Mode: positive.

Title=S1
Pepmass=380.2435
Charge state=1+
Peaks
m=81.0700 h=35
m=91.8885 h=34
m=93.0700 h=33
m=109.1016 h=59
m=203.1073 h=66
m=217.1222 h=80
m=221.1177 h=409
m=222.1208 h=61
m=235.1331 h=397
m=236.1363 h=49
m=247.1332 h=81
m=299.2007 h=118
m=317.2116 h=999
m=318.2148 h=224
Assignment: Ion C21H34NO5+, likely [M+NH4]+ of C21H30O5; structure open. Likely class: Prenol lipids. tR 4.8 min.
Peaks: 109.1016 C8H13+; 203.1073 C13H15O2+; 217.1222 C14H17O2+; 221.1177 C13H17O3+; 235.1331 C14H19O3+; 247.1332 C15H19O3+; 299.2007 C20H27O2+ (CH7NO3 lost); 317.2116 C20H29O3+ (CH5NO2 lost)

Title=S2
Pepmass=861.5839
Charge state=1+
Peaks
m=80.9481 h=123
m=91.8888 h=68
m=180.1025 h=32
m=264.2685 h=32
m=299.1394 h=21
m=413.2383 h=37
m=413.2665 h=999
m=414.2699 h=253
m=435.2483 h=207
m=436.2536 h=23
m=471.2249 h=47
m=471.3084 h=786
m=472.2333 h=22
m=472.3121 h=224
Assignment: No confident match or formula. tR 4.7 min.

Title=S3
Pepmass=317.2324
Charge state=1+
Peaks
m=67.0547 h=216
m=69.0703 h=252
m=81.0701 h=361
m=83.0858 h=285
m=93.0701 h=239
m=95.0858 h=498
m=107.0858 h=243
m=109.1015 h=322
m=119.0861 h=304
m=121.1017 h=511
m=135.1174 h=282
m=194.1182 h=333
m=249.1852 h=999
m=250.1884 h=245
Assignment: Ion C17H33O5+, likely [M+H]+ of C17H32O5; structure open. tR 4.5 min.
Peaks: 67.0547 C5H7+; 69.0703 C5H9+; 81.0701 C6H9+; 83.0858 C6H11+; 93.0701 C7H9+; 95.0858 C7H11+; 107.0858 C8H11+; 109.1015 C8H13+; 119.0861 C9H11+; 121.1017 C9H13+; 135.1174 C10H15+; 249.1852 C16H25O2+ (CH8O3 lost)

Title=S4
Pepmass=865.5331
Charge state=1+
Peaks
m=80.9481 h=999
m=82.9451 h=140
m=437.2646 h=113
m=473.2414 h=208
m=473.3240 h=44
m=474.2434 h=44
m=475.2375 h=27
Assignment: Not annotated. tR 4.9 min.

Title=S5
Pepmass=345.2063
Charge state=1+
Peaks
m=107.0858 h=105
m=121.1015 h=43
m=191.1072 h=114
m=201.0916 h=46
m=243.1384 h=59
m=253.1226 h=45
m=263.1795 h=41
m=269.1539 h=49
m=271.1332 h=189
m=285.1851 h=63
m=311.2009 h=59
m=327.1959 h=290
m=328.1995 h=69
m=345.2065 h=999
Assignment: Ion formula C21H29O4+; adduct and structure open. tR 4.6 min.
Peaks: 107.0858 C8H11+; 121.1015 C9H13+; 191.1072 C12H15O2+; 201.0916 C13H13O2+; 243.1384 C16H19O2+; 263.1795 C20H23+ (CH6O4 lost); 269.1539 C18H21O2+ (C3H8O2 lost); 271.1332 C17H19O3+ (C4H10O lost); 285.1851 C19H25O2+ (C2H4O2 lost); 327.1959 C21H27O3+ (H2O lost); 345.2065 precursor

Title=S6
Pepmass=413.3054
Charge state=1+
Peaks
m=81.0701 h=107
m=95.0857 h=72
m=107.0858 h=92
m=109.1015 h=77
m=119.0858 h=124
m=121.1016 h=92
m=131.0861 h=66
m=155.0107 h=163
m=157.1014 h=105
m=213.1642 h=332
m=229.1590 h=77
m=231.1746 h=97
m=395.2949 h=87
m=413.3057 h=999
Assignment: Ion formula C27H41O3+; adduct and structure open. tR 4.6 min.
Peaks: 81.0701 C6H9+; 95.0857 C7H11+; 107.0858 C8H11+; 109.1015 C8H13+; 119.0858 C9H11+; 121.1016 C9H13+; 131.0861 C10H11+; 157.1014 C12H13+; 213.1642 C16H21+; 229.1590 C16H21O+; 231.1746 C16H23O+; 395.2949 C27H39O2+ (H2O lost); 413.3057 precursor

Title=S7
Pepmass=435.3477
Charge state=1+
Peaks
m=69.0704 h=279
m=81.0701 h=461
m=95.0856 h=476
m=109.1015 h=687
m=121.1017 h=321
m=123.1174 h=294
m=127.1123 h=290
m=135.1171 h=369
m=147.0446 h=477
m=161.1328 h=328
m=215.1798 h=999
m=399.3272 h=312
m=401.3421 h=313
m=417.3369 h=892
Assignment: Ion formula C27H47O4+; adduct and structure open. Likely class: Steroids and steroid derivatives. tR 4.9 min.
Peaks: 69.0704 C5H9+; 81.0701 C6H9+; 95.0856 C7H11+; 109.1015 C8H13+; 121.1017 C9H13+; 123.1174 C9H15+; 127.1123 C8H15O+; 135.1171 C10H15+; 147.0446 C9H7O2+; 161.1328 C12H17+; 215.1798 C16H23+; 399.3272 C27H43O2+ (2 H2O lost); 417.3369 C27H45O3+ (H2O lost)

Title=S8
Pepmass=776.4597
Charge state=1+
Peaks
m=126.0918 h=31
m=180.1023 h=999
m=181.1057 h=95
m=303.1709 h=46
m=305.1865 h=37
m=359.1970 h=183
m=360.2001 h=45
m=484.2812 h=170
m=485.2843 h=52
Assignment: Not annotated. tR 4.4 min.

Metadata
Source: Homo sapiens
Mass spectrometer: Q Exactive
Preparation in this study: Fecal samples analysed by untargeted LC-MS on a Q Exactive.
Material: feces
Clinical group: inflammatory bowel disease
Dataset: IBD Stool Samples Metabolomics
Tags: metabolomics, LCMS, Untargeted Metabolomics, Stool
